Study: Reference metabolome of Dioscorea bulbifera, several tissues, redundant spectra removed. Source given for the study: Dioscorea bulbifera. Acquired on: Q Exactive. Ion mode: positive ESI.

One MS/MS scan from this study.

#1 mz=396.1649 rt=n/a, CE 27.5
69.8839/49
70.0657/19 (C4H8N+)
81.0340/19 (C5H5O+)
91.0546/19 (C7H7+)
107.0858/25 (C8H11+)
109.0286/30 (C6H5O2+)
135.0805/26 (C9H11O+)
153.0909/27 (C9H13O2+)
159.0803/20 (C11H11O+)
161.0960/44 (C11H13O+)
163.0386/22 (C9H7O3+)
163.0754/49 (C10H11O2+)
176.0702/28 (C10H10NO2+)
199.0965/76 (C10H15O4+ (C9H11NO4 lost))
204.0651/26 (C11H10NO3+ (C8H16O5 lost))
206.0939/26 (C12H14O3+•)
251.1059/24 (C17H15O2+ (C2H11NO6 lost))
269.1165/19 (C17H17O3+ (C2H9NO5 lost))
297.1129/22 (C18H17O4+ (CH9NO4 lost))
315.1218/85 (C18H19O5+ (CH7NO3 lost))
333.1325/100 (C18H21O6+ (CH5NO2 lost))
360.1417/16
Identity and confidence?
The ion is C19H26NO8+.
